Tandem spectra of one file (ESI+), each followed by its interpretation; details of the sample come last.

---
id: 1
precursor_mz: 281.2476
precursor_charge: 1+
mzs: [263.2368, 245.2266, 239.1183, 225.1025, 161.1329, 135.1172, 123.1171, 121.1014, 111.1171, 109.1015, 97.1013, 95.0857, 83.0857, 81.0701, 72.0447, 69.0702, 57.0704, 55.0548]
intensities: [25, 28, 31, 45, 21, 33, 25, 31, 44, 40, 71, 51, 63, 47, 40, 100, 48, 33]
label: ["C18H31O+ (loss of H2O)", "C18H29+ (loss of 2 H2O)", null, null, null, "C10H15+", "C9H15+", null, "C8H15+", "C8H13+", "C7H13+", "C7H11+", "C6H11+", "C6H9+", null, "C5H9+", "C4H9+", "C4H7+"]
-> Ion formula C18H33O2+; adduct and structure open. Class: Fatty Acyls. Confidence 1.00. Observed at 400 s.

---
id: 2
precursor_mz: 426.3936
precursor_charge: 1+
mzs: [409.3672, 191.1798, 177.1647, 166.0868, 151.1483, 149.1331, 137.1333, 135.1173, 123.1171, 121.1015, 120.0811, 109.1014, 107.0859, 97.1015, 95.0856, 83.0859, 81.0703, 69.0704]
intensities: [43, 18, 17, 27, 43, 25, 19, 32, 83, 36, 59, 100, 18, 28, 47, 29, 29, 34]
label: ["C26H49O3+ (loss of NH3)", "C14H23+", "C13H21+", null, "C11H19+", "C11H17+", "C10H17+", "C10H15+", "C9H15+", null, null, "C8H13+", "C8H11+", "C7H13+", "C7H11+", "C6H11+", "C6H9+", "C5H9+"]
-> Ion formula C26H52NO3+; adduct and structure open. Confidence 1.00. Observed at 395 s.

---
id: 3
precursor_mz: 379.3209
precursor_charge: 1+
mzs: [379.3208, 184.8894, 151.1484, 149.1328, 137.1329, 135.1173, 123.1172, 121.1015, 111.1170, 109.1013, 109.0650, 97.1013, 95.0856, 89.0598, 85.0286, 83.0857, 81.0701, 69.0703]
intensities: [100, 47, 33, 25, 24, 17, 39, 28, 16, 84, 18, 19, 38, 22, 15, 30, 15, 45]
label: ["C24H43O3+ precursor", null, "C11H19+", "C11H17+", "C10H17+", "C10H15+", "C9H15+", null, "C8H15+", "C8H13+", "C7H9O+", "C7H13+", "C7H11+", null, "C4H5O2+", "C6H11+", "C6H9+", "C5H9+"]
-> Ion formula C24H43O3+; adduct and structure open. Confidence 0.97. Observed at 392 s.

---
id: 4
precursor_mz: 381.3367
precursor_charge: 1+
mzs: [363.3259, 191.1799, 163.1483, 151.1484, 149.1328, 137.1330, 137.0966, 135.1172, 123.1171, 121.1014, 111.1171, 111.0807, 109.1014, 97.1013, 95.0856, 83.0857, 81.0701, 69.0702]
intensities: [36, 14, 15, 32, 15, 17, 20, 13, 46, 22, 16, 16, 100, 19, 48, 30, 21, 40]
label: ["C24H43O2+ (loss of H2O)", "C14H23+", "C12H19+", "C11H19+", "C11H17+", "C10H17+", null, "C10H15+", "C9H15+", null, "C8H15+", "C7H11O+", "C8H13+", "C7H13+", "C7H11+", "C6H11+", "C6H9+", "C5H9+"]
-> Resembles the [M+H]+ spectrum of FA 22:1 (m/z 339.3258); the precursor differs by +C2H2O. Ion C24H45O3+, neutral C24H44O3. The formula is firmer than the structure. Observed at 403 s.

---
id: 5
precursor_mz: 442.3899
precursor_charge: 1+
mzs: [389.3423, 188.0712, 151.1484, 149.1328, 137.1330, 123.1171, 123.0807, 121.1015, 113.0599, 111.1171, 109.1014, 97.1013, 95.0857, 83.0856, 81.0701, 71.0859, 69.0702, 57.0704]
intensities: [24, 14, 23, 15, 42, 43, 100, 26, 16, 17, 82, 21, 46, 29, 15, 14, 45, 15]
label: ["C26H45O2+ (loss of 2 H2O + NH3)", null, "C11H19+", "C11H17+", "C10H17+", "C9H15+", null, null, "C6H9O2+", "C8H15+", "C8H13+", "C7H13+", "C7H11+", "C6H11+", "C6H9+", "C5H11+", "C5H9+", "C4H9+"]
-> Ion formula C26H52NO4+; adduct and structure open. Confidence 0.94. Observed at 399 s.

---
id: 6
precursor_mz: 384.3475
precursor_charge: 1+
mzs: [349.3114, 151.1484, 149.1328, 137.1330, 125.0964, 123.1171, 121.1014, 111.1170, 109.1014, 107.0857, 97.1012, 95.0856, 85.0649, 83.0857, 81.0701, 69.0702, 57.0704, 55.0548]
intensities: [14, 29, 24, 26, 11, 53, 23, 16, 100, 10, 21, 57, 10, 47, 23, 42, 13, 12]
label: ["C23H41O2+ (loss of H2O + NH3)", "C11H19+", "C11H17+", "C10H17+", "C8H13O+", "C9H15+", null, "C8H15+", "C8H13+", "C8H11+", "C7H13+", "C7H11+", "C5H9O+", "C6H11+", "C6H9+", "C5H9+", "C4H9+", "C4H7+"]
-> Ion C23H46NO3+, likely [M+NH4]+ of C23H42O3; structure open. Confidence 0.97. Observed at 390 s.

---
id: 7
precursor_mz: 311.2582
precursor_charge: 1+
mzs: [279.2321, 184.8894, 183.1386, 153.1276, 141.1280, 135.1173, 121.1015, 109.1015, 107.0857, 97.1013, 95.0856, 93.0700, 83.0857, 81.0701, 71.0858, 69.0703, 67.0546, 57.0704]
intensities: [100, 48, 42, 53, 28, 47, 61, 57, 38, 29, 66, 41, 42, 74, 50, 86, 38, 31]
label: ["C18H31O2+ (loss of CH4O)", null, "C11H19O2+", "C10H17O+", "C9H17O+", "C10H15+", null, "C8H13+", "C8H11+", "C7H13+", "C7H11+", "C7H9+", "C6H11+", "C6H9+", "C5H11+", "C5H9+", "C5H7+", "C4H9+"]
-> Ion formula C19H35O3+; adduct and structure open. Confidence 1.00. Observed at 397 s.

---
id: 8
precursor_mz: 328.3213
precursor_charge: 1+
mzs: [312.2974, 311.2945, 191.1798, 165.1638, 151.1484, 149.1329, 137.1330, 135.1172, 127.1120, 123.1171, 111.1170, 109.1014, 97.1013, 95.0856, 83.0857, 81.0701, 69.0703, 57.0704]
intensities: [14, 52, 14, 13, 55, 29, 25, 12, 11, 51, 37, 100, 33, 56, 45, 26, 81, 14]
label: [null, "C20H39O2+ (loss of NH3)", null, "C12H21+", "C11H19+", "C11H17+", "C10H17+", "C10H15+", "C8H15O+", "C9H15+", "C8H15+", "C8H13+", "C7H13+", "C7H11+", "C6H11+", "C6H9+", "C5H9+", "C4H9+"]
-> Ion C20H42NO2+, likely [M+NH4]+ of C20H38O2; structure open. Confidence 0.96. Observed at 384 s.

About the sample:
Organism or sample type: Mus musculus
Acquired on: Q Exactive
This injection: treatment: mono-colonized with Closhidium histolytica; material: feces
Dataset: Mono-Colonized GF Reporter Mice
MassIVE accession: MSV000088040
